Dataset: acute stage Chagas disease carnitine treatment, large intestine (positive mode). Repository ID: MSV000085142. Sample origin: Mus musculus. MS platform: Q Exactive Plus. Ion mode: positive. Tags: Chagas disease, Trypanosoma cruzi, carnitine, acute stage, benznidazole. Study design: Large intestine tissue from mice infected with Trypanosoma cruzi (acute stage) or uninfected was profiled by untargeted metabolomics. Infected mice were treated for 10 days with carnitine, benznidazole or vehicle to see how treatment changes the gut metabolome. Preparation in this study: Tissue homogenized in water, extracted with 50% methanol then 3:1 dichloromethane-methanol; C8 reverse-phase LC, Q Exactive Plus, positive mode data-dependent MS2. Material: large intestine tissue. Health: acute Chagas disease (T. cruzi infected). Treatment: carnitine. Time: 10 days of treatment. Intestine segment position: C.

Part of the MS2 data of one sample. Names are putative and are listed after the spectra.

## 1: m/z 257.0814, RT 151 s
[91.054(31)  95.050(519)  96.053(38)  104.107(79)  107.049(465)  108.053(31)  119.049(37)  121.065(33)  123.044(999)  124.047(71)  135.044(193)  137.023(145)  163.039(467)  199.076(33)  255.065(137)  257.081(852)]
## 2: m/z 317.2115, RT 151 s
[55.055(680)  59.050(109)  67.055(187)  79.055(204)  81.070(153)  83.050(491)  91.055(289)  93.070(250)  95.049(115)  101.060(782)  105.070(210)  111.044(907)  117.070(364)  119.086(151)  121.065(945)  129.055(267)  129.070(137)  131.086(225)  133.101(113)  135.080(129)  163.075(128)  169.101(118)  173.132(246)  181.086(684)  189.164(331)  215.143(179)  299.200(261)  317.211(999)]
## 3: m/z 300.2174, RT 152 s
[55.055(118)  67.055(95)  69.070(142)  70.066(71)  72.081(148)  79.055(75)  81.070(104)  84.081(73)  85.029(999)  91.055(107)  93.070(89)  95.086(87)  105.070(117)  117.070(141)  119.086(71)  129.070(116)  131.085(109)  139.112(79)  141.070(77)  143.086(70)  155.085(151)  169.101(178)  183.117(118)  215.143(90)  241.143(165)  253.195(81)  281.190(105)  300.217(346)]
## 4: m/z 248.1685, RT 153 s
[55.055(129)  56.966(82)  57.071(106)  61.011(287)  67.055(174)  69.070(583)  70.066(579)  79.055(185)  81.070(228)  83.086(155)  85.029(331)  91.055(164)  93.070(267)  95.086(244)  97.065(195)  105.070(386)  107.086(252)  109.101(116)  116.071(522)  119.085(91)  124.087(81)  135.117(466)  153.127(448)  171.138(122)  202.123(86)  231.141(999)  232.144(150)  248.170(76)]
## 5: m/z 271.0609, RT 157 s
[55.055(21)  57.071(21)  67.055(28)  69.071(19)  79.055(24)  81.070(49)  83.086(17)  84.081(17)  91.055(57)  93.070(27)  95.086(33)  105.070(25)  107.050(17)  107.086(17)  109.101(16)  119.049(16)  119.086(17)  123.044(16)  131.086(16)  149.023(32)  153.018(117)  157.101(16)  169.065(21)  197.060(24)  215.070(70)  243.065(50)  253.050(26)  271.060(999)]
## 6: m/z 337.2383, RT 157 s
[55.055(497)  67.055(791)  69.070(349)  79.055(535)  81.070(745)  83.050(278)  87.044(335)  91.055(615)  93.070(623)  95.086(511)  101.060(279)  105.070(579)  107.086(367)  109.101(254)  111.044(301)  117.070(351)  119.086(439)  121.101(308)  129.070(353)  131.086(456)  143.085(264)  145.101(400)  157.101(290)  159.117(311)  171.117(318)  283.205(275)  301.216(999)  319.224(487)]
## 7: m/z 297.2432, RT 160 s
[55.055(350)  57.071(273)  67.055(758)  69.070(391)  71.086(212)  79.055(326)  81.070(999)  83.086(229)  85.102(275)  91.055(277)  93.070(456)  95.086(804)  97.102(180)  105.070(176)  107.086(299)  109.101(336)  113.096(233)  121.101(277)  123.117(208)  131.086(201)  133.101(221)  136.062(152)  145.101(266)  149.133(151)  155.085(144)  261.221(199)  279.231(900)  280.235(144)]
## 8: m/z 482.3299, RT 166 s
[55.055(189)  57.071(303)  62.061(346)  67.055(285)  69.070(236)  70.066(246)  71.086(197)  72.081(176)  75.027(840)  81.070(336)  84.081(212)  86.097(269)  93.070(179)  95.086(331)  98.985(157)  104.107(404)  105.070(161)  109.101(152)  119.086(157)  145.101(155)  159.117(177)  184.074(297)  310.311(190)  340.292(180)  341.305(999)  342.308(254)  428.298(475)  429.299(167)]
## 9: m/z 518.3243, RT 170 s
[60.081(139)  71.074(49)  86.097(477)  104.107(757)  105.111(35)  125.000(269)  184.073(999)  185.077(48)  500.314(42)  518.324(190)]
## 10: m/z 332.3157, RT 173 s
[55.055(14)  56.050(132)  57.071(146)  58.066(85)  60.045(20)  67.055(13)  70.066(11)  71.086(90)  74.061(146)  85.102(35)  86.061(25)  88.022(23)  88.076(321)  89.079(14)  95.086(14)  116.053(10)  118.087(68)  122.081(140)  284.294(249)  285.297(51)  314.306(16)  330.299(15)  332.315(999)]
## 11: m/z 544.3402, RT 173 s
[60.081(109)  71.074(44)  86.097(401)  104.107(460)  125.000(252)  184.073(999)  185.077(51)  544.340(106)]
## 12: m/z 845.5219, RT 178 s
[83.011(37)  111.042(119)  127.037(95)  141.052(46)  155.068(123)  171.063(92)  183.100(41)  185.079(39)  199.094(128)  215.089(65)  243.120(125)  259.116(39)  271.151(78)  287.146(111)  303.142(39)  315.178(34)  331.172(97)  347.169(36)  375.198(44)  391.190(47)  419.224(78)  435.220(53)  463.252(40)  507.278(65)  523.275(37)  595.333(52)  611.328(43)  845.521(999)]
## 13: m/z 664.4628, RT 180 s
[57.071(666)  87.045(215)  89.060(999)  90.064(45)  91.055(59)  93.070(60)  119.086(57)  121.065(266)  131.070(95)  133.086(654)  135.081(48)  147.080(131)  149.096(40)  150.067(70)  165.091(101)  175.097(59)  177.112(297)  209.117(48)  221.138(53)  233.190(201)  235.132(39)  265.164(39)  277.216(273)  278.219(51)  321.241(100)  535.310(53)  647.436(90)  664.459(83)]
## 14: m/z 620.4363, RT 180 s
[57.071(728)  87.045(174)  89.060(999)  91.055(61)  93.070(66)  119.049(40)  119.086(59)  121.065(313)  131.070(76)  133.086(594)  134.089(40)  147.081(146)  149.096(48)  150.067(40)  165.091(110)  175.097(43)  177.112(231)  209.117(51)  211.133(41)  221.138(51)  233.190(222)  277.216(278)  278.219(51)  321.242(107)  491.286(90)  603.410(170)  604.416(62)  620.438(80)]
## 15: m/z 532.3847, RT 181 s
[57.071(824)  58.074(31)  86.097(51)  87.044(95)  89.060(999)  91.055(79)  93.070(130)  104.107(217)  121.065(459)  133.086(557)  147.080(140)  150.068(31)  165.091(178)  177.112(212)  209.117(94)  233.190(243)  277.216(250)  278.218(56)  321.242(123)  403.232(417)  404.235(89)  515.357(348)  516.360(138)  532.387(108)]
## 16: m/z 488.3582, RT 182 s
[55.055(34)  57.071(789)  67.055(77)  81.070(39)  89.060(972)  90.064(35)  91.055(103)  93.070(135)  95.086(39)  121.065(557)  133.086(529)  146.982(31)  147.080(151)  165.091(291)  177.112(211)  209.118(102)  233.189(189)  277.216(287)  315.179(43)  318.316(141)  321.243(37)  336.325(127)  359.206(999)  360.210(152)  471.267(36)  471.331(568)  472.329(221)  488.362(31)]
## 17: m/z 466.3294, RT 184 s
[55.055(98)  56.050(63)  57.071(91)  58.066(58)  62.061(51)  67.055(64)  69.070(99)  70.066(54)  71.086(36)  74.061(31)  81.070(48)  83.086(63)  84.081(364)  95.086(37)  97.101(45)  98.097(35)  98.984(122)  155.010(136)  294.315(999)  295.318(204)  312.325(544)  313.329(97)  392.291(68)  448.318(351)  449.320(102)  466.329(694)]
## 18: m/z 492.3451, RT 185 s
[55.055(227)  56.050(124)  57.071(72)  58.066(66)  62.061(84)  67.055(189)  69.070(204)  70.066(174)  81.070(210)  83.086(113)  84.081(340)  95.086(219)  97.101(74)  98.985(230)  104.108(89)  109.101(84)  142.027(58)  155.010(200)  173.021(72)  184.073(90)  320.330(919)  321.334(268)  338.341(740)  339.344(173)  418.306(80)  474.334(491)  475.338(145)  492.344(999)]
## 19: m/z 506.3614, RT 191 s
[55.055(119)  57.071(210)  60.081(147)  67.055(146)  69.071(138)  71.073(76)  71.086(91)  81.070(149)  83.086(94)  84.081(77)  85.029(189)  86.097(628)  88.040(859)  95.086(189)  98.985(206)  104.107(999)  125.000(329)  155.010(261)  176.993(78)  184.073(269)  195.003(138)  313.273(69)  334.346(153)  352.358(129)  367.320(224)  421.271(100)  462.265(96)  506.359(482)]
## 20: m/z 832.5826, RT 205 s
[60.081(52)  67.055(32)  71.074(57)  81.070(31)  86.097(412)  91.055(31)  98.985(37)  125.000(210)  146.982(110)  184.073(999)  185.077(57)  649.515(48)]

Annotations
1 (257.0814): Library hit: Dihydrodaidzein; C15H12O4; [M+H]+; O=C1c2ccc(O)cc2OCC1c1ccc(O)cc1.
Assigned peaks: 91.054 C7H7+ benzyl/tropylium; 95.050 C6H7O+ (piece *c1ccc(O)cc1); 107.049 C7H7O+ (loss of C8H6O3); 119.049 C8H7O+ (loss of C7H6O3); 121.065 C8H9O+ (loss of C7H4O3); 123.044 C7H7O2+ (loss of C8H6O2); 135.044 C8H7O2+ (loss of C7H6O2); 137.023 C7H5O3+ (loss of C8H8O); 163.039 C9H7O3+ (piece *C1COc2cc(O)ccc2C1=O); 199.076 C13H11O2+ (loss of C2H2O2); 257.081 C15H13O4+ (precursor)
2 (317.2115): Level 3: related to the [M+H]+ ion of a known compound, CCC=CCC(O)C=CC1C(O)CC2OC(=CCCCC(=O)O)CC21, with -H2O2 (-34.0055 Da). (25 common, 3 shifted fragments) That gives C20H28O3 ([M+H]+). The scaffold is a hypothesis.
Assigned peaks: 55.055 C4H7+; 67.055 C5H7+; 79.055 C6H7+; 81.070 C6H9+; 83.050 C5H7O+; 91.055 C7H7+; 93.070 C7H9+; 95.049 C6H7O+; 101.060 C5H9O2+; 105.070 C8H9+; 111.044 C6H7O2+; 117.070 C9H9+; 119.086 C9H11+ (loss of C11H18O3); 121.065 C8H9O+ (loss of C12H20O2); 129.055 C6H9O3+ (loss of C14H20); 129.070 C10H9+ (loss of C10H20O3); 131.086 C10H11+ (loss of C10H18O3); 163.075 C10H11O2+ (loss of C10H18O); 169.101 C13H13+ (loss of C7H16O3); 181.086 C10H13O3+ (loss of C10H16); 299.200 C20H27O2+ (loss of H2O); 317.211 C20H29O3+ (precursor)
3 (300.2174): [M+H]+ of CAR 9:1, C16H29NO4 (rule-based lipid annotation).
Assigned peaks: 55.055 C4H7+; 67.055 C5H7+; 69.070 C5H9+; 70.066 C4H8N+; 72.081 C4H10N+; 79.055 C6H7+; 81.070 C6H9+; 84.081 C5H10N+; 85.029 C4H5O2+; 91.055 C7H7+; 93.070 C7H9+; 95.086 C7H11+; 105.070 C8H9+ (loss of C8H21NO4); 117.070 C9H9+ (loss of C7H21NO4); 119.086 C9H11+ (loss of C7H19NO4); 129.070 C10H9+ (loss of C6H21NO4); 131.085 C10H11+ (loss of C6H19NO4); 139.112 C9H15O+ (loss of C7H15NO3); 141.070 C11H9+ (loss of C5H21NO4); 143.086 C11H11+ (loss of C5H19NO4); 155.085 C12H11+ (loss of C4H19NO4); 169.101 C13H13+ (loss of C3H17NO4); 183.117 C14H15+ (loss of C2H15NO4); 215.143 C15H19O+ (loss of CH11NO3); 241.143 C13H21O4+ (loss of C3H9N); 300.217 C16H30NO4+ (precursor)
4 (248.1685): The ion is best explained as C12H26NO2S+.
Assigned peaks: 55.055 C4H7+ (loss of C8H19NO2S); 57.071 C4H9+ (loss of C8H17NO2S); 61.011 C2H5S+ (loss of C10H21NO2); 67.055 C5H7+ (loss of C7H19NO2S); 69.070 C5H9+ (loss of C7H17NO2S); 70.066 C4H8N+ (loss of C8H18O2S); 79.055 C6H7+ (loss of C6H19NO2S); 81.070 C6H9+ (loss of C6H17NO2S); 83.086 C6H11+ (loss of C6H15NO2S); 85.029 C4H5O2+ (loss of C8H21NS); 91.055 C7H7+ (loss of C5H19NO2S); 93.070 C7H9+ (loss of C5H17NO2S); 95.086 C7H11+ (loss of C5H15NO2S); 97.065 C6H9O+ (loss of C6H17NOS); 105.070 C8H9+ (loss of C4H17NO2S); 107.086 C8H11+ (loss of C4H15NO2S); 109.101 C8H13+ (loss of C4H13NO2S); 116.071 C5H10NO2+ (loss of C7H16S); 119.085 C9H11+ (loss of C3H15NO2S); 135.117 C10H15+ (loss of C2H11NO2S); 153.127 C10H17O+ (loss of C2H9NOS); 171.138 C10H19O2+ (loss of C2H7NS); 231.141 C12H23O2S+ (loss of NH3); 248.170 C12H26NO2S+ (precursor)
5 (271.0609): The ion is best explained as C15H11O5+.
Assigned peaks: 91.055 C7H7+ (loss of C8H4O5); 107.050 C7H7O+ (loss of C8H4O4); 119.049 C8H7O+ (loss of C7H4O4); 123.044 C7H7O2+ (loss of C8H4O3); 149.023 C8H5O3+ (loss of C7H6O2); 153.018 C7H5O4+ (loss of C8H6O); 169.065 C12H9O+ (loss of C3H2O4); 197.060 C13H9O2+ (loss of C2H2O3); 215.070 C13H11O3+ (loss of C2O2); 243.065 C14H11O4+ (loss of CO); 253.050 C15H9O4+ (loss of H2O); 271.060 C15H11O5+ (precursor)
6 (337.2383): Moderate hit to PGB1, CCCCCC(O)C=CC1=C(CCCCCCC(=O)O)C(=O)CC1; C20H32O4 as [M+H]+. The formula is firmer than the structure.
Assigned peaks: 55.055 C4H7+; 67.055 C5H7+; 69.070 C5H9+; 79.055 C6H7+; 81.070 C6H9+; 87.044 C4H7O2+; 91.055 C7H7+; 93.070 C7H9+; 95.086 C7H11+; 105.070 C8H9+; 107.086 C8H11+; 117.070 C9H9+; 119.086 C9H11+; 121.101 C9H13+; 129.070 C10H9+; 131.086 C10H11+; 143.085 C11H11+ (loss of C9H22O4); 145.101 C11H13+ (loss of C9H20O4); 157.101 C12H13+ (loss of C8H20O4); 159.117 C12H15+ (loss of C8H18O4); 171.117 C13H15+ (loss of C7H18O4); 283.205 C20H27O+ (loss of 3 H2O); 301.216 C20H29O2+ (loss of 2 H2O)
7 (297.2432): Ion formula C18H33O3+; adduct and structure open.
Assigned peaks: 55.055 C4H7+; 57.071 C4H9+; 67.055 C5H7+; 69.070 C5H9+; 71.086 C5H11+; 79.055 C6H7+; 81.070 C6H9+; 83.086 C6H11+; 85.102 C6H13+; 91.055 C7H7+; 93.070 C7H9+; 95.086 C7H11+; 97.102 C7H13+; 105.070 C8H9+ (loss of C10H24O3); 107.086 C8H11+ (loss of C10H22O3); 109.101 C8H13+ (loss of C10H20O3); 113.096 C7H13O+ (loss of C11H20O2); 121.101 C9H13+ (loss of C9H20O3); 123.117 C9H15+ (loss of C9H18O3); 131.086 C10H11+ (loss of C8H22O3); 133.101 C10H13+ (loss of C8H20O3); 145.101 C11H13+ (loss of C7H20O3); 149.133 C11H17+ (loss of C7H16O3); 261.221 C18H29O+ (loss of 2 H2O); 279.231 C18H31O2+ (loss of H2O)
8 (482.3299): Ion formula C27H48NO4S+; adduct and structure open. Likely class: Steroids and steroid derivatives.
Assigned peaks: 55.055 C4H7+; 57.071 C4H9+; 62.061 C2H8NO+; 67.055 C5H7+; 69.070 C5H9+; 70.066 C4H8N+; 71.086 C5H11+; 72.081 C4H10N+; 75.027 C3H7S+; 81.070 C6H9+; 84.081 C5H10N+; 86.097 C5H12N+; 93.070 C7H9+; 95.086 C7H11+; 104.107 C5H14NO+; 105.070 C8H9+; 109.101 C8H13+; 119.086 C9H11+; 145.101 C11H13+; 159.117 C12H15+; 184.074 C9H12O4+•; 310.311 C20H40NO+ (loss of C7H8O3S); 341.305 C21H41O3+ (loss of C6H7NOS); 428.298 C27H42NOS+ (loss of 3 H2O)
9 (518.3243): Ion formula C24H50NNaO7P+; adduct and structure open. Likely class: Glycerophospholipids. Another ion of the same compound would help confirm this.
Assigned peaks: 60.081 C3H10N+; 86.097 C5H12N+; 104.107 C5H14NO+; 500.314 C24H48NNaO6P+ (loss of H2O); 518.324 C24H50NNaO7P+ (precursor)
10 (332.3157): Ion formula C19H42NO3+; adduct and structure open. Likely class: Organonitrogen compounds.
Assigned peaks: 55.055 C4H7+; 56.050 C3H6N+; 57.071 C4H9+; 58.066 C3H8N+; 60.045 C2H6NO+; 71.086 C5H11+; 74.061 C3H8NO+; 85.102 C6H13+; 86.061 C4H8NO+; 88.076 C4H10NO+; 95.086 C7H11+; 118.087 C5H12NO2+; 122.081 C4H12NO3+; 284.294 C18H38NO+ (loss of CH4O2); 314.306 C19H40NO2+ (loss of H2O); 332.315 C19H42NO3+ (precursor)
11 (544.3402): Ion formula C26H52NNaO7P+; adduct and structure open. Likely class: Glycerophospholipids. Another ion of the same compound would help confirm this.
Assigned peaks: 60.081 C3H10N+; 86.097 C5H12N+; 104.107 C5H14NO+; 544.340 C26H52NNaO7P+ (precursor)
12 (845.5219): C42H78NaO15+; most likely C42H78O15 as [M+Na]+. No structure assigned.
Ranked candidates for C42H78O15 [M+Na]+: Triton X-100.14, CC(C)(C)CC(C)(C)c1ccc(OCCOCCOCCOCCOCCOCCOCCOCCOCCOCCOCCOCCOCCOCCO)cc1 (0.41); CCCCCCCCc1ccc(OCCOCCOCCOCCOCCOCCOCCOCCOCCOCCOCCOCCOCCOCCO)cc1 (0.16); something else (0.43)
Assigned peaks: 83.011 C2H4NaO2+; 111.042 C4H8NaO2+; 127.037 C4H8NaO3+; 141.052 C5H10NaO3+; 155.068 C6H12NaO3+; 171.063 C6H12NaO4+; 183.100 C8H16NaO3+; 185.079 C7H14NaO4+; 199.094 C8H16NaO4+; 215.089 C8H16NaO5+; 243.120 C10H20NaO5+; 259.116 C10H20NaO6+; 271.151 C12H24NaO5+; 287.146 C12H24NaO6+; 303.142 C12H24NaO7+; 315.178 C14H28NaO6+; 331.172 C14H28NaO7+; 347.169 C14H28NaO8+; 507.278 C22H44NaO11+; 845.521 C42H78NaO15+ (precursor)
13 (664.4628): Level 3: related to the [M+NH4]+ ion of Nonoxynol-9, CCCCCCCCCc1ccc(OCCOCCOCCOCCOCCOCCOCCOCCOCCO)cc1, with +CH2O (+30.0106 Da). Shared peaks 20, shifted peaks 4. That gives C34H62O11 ([M+NH4]+). The formula is firmer than the structure.
Assigned peaks: 57.071 C4H9+; 87.045 C4H7O2+; 89.060 C4H9O2+; 91.055 C7H7+; 93.070 C7H9+; 119.086 C9H11+; 121.065 C8H9O+; 131.070 C6H11O3+; 133.086 C6H13O3+; 135.081 C9H11O+; 147.080 C10H11O+; 149.096 C10H13O+; 165.091 C10H13O2+; 175.097 C8H15O4+; 177.112 C8H17O4+; 209.117 C12H17O3+; 221.138 C10H21O5+; 277.216 C18H29O2+; 647.436 C34H63O11+ (loss of NH3); 664.459 C34H66NO11+ (precursor)
14 (620.4363): Level 3: related to the [M+NH4]+ ion of Nonoxynol-9, CCCCCCCCCc1ccc(OCCOCCOCCOCCOCCOCCOCCOCCOCCO)cc1, with -CH2 (-14.0157 Da). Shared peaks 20, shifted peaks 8. Likely C32H58O10, observed as [M+NH4]+. Probably one CH2 fewer (demethylated form or lower homolog); the site is not known. The scaffold is a hypothesis.
Assigned peaks: 57.071 C4H9+; 87.045 C4H7O2+; 89.060 C4H9O2+; 91.055 C7H7+; 93.070 C7H9+; 119.049 C8H7O+; 119.086 C9H11+; 121.065 C8H9O+; 131.070 C6H11O3+; 133.086 C6H13O3+; 147.081 C10H11O+; 149.096 C10H13O+; 165.091 C10H13O2+; 175.097 C8H15O4+; 177.112 C8H17O4+; 211.133 C12H19O3+; 221.138 C10H21O5+; 233.190 C16H25O+; 277.216 C18H29O2+; 321.242 C20H33O3+; 491.286 C24H43O10+ (loss of C8H19N); 603.410 C32H59O10+ (loss of NH3); 620.438 C32H62NO10+ (precursor)
15 (532.3847): Ion formula C28H54NO8+; adduct and structure open. Likely class: Benzene and substituted derivatives.
Assigned peaks: 57.071 C4H9+; 87.044 C4H7O2+; 91.055 C7H7+; 93.070 C7H9+; 121.065 C8H9O+; 147.080 C10H11O+; 165.091 C10H13O2+; 209.117 C12H17O3+; 233.190 C16H25O+; 277.216 C18H29O2+; 403.232 C20H35O8+ (loss of C8H19N); 515.357 C28H51O8+ (loss of NH3); 532.387 C28H54NO8+ (precursor)
16 (488.3582): Ion formula C26H50NO7+; adduct and structure open. Likely class: Benzene and substituted derivatives.
Assigned peaks: 57.071 C4H9+; 67.055 C5H7+; 91.055 C7H7+; 93.070 C7H9+; 121.065 C8H9O+; 147.080 C10H11O+; 165.091 C10H13O2+; 209.118 C12H17O3+; 318.316 C22H40N+ (loss of C4H10O7); 359.206 C18H31O7+ (loss of C8H19N); 471.331 C26H47O7+ (loss of NH3); 472.329 C25H46NO7+ (loss of CH4); 488.362 C26H50NO7+ (precursor)
17 (466.3294): Ion formula C23H49NO6P+; adduct and structure open. Likely class: Glycerophospholipids.
Assigned peaks: 55.055 C4H7+; 56.050 C3H6N+; 57.071 C4H9+; 58.066 C3H8N+; 62.061 C2H8NO+; 67.055 C5H7+; 69.070 C5H9+; 70.066 C4H8N+; 81.070 C6H9+; 83.086 C6H11+; 84.081 C5H10N+; 97.101 C7H13+; 98.984 H4O4P+; 155.010 C3H8O5P+; 294.315 C20H40N+ (loss of C3H9O6P); 312.325 C20H42NO+ (loss of C3H7O5P); 448.318 C23H47NO5P+ (loss of H2O); 466.329 C23H49NO6P+ (precursor)
18 (492.3451): Ion formula C25H51NO6P+; adduct and structure open. Likely class: Glycerophospholipids.
Assigned peaks: 55.055 C4H7+; 56.050 C3H6N+; 57.071 C4H9+; 58.066 C3H8N+; 62.061 C2H8NO+; 67.055 C5H7+; 69.070 C5H9+; 70.066 C4H8N+; 81.070 C6H9+; 83.086 C6H11+; 84.081 C5H10N+; 95.086 C7H11+; 97.101 C7H13+; 98.985 H4O4P+; 104.108 C5H14NO+; 109.101 C8H13+; 142.027 C2H9NO4P+; 155.010 C3H8O5P+; 173.021 C3H10O6P+; 184.073 C5H15NO4P+; 320.330 C22H42N+ (loss of C3H9O6P); 338.341 C22H44NO+ (loss of C3H7O5P); 474.334 C25H49NO5P+ (loss of H2O); 492.344 C25H51NO6P+ (precursor)
19 (506.3614): Tentative composition C26H53NO6P+. Likely class: Glycerophospholipids.
Assigned peaks: 55.055 C4H7+; 57.071 C4H9+; 60.081 C3H10N+; 67.055 C5H7+; 69.071 C5H9+; 71.086 C5H11+; 81.070 C6H9+; 83.086 C6H11+; 84.081 C5H10N+; 85.029 C4H5O2+; 86.097 C5H12N+; 88.040 C3H6NO2+; 95.086 C7H11+; 98.985 H4O4P+; 104.107 C5H14NO+; 125.000 C2H6O4P+; 155.010 C3H8O5P+; 184.073 C5H15NO4P+; 313.273 C19H37O3+ (loss of C7H16NO3P); 334.346 C23H44N+ (loss of C3H9O6P); 352.358 C23H46NO+ (loss of C3H7O5P); 367.320 C23H43O3+ (loss of C3H10NO3P); 421.271 C21H42O6P+ (loss of C5H11N); 506.359 C26H53NO6P+ (precursor)
20 (832.5826): [M+H]+ of PC 40:7, C48H82NO8P.
Assigned peaks: 60.081 C3H10N+; 86.097 C5H12N+; 125.000 C2H6O4P+; 184.073 C5H15NO4P+
